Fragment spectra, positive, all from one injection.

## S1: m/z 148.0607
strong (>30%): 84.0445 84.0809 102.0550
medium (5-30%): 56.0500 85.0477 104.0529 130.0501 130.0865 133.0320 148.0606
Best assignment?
Composition C5H10NO4+; not identified further. tR 0.9 min.
Peak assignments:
- 148.0606 = C5H10NO4+ (precursor)
- 130.0501 = C5H8NO3+ loss of H2O
- 102.0550 = C4H8NO2+ loss of CH2O2
- 84.0445 = C4H6NO+ loss of CH2O2 + H2O
- 56.0500 = C3H6N+ loss of C2H4O4

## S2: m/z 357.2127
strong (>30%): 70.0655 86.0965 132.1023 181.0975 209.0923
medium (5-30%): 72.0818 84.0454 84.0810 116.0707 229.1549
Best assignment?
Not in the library, but it fragments like PyroGlu-Pro-Lys (NCCCCC(NC(=O)C1CCCN1C(=O)C1CCC(=O)N1)C(=O)O) offset by +2.0157 = +H2. (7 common, 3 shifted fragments) So [M+H]+ of C16H28N4O5. The formula is firmer than the structure. tR 1.3 min.
Peak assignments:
- 209.0923 = C10H13N2O3+
- 181.0975 = C9H13N2O2+
- 132.1023 = C6H14NO2+
- 86.0965 = C5H12N+
- 84.0810 = C5H10N+
- 84.0454 = C4H6NO+
- 72.0818 = C4H10N+
- 70.0655 = C4H8N+

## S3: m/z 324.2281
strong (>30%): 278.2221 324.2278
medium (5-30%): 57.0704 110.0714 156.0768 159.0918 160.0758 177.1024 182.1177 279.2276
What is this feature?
Likely formula C17H29N3O3 ([M+H]+, ion C17H30N3O3+). Likely class: Carboxylic acids and derivatives. tR 3.0 min.
Peak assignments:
- 324.2278 = C17H30N3O3+ (precursor)
- 278.2221 = C16H28N3O+ loss of CH2O2
- 182.1177 = C10H16NO2+
- 177.1024 = C10H13N2O+
- 160.0758 = C10H10NO+
- 159.0918 = C10H11N2+
- 156.0768 = C6H10N3O2+
- 110.0714 = C5H8N3+
- 57.0704 = C4H9+
Chance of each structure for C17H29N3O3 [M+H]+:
- His-C11:0, CCCCCCCCCCC(=O)NC(Cc1ncc[nH]1)C(=O)O: 0.15
- 3-(1H-imidazol-5-yl)-2-(undecanoylamino)propanoic acid, CCCCCCCCCCC(=O)NC(Cc1cnc[nH]1)C(=O)O (in silico): 0.03
- not listed: 0.82

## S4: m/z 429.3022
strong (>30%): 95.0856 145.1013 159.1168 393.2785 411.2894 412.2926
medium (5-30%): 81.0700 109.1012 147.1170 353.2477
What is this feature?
Level 3: related to the [M+H-H2O]+ ion of Gitoxigenin, CC12CCC(O)CC1CCC1C2CCC2(C)C(C3=CC(=O)OC3)C(O)CC12O, with +C4H8 (+56.0626 Da). (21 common, 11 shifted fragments) That gives C27H41O4+. Treat the relationship as a lead only. tR 4.3 min.
Peak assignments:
- 411.2894 = C27H39O3+ loss of H2O
- 393.2785 = C27H37O2+ loss of 2 H2O
- 159.1168 = C12H15+
- 147.1170 = C11H15+
- 145.1013 = C11H13+
- 109.1012 = C8H13+
- 95.0856 = C7H11+
- 81.0700 = C6H9+

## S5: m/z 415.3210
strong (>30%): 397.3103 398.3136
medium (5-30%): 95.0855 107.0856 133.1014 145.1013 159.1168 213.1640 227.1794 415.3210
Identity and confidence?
Neutral formula C27H46O5 ([M+H-2H2O]+); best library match trihydroxycholestanoic acid, SMILES CC(CCCC(C)C1CCC2C3C(O)CC4CC(O)CCC4(C)C3CC(O)C12C)C(=O)O. tR 4.6 min.
Peak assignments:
- 415.3210 = C27H43O3+ (precursor)
- 397.3103 = C27H41O2+ loss of H2O
- 227.1794 = C17H23+
- 213.1640 = C16H21+
- 159.1168 = C12H15+
- 145.1013 = C11H13+
- 133.1014 = C10H13+
- 107.0856 = C8H11+
- 95.0855 = C7H11+

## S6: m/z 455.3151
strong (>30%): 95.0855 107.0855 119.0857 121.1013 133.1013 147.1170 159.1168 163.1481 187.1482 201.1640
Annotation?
Level 3: related to the [M+H-H2O]+ ion of terpestacin, CC1=CCC2(C)C(=O)C(O)=C(C(C)CO)C2CC=C(C)C(O)CCC(C)=CCC1, with +C4H6O (+70.0419 Da). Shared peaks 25, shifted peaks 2. Ion formula C29H43O4+. Treat the relationship as a lead only. tR 4.8 min.
Peak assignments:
- 201.1640 = C15H21+
- 187.1482 = C14H19+
- 163.1481 = C12H19+
- 159.1168 = C12H15+
- 147.1170 = C11H15+
- 133.1013 = C10H13+
- 121.1013 = C9H13+
- 119.0857 = C9H11+
- 107.0855 = C8H11+
- 95.0855 = C7H11+

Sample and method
Organism: Mus musculus
Acquired on: Q-Exactive
Preparation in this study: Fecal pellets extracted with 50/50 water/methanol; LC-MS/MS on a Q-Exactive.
Time: collection 2
Setting: In chamber
Dose: 6 weeks
Medium: high-fat diet
Treatment: intermittent hypoxia (IHH)
Material: feces
Latitude and longitude as deposited: 32.84 N, 117.26 W
Cage: 6
Genotype: LDLR knockout
Extract: 50/50 water/methanol
Data set: Mouse Fecal Metabolites
Repository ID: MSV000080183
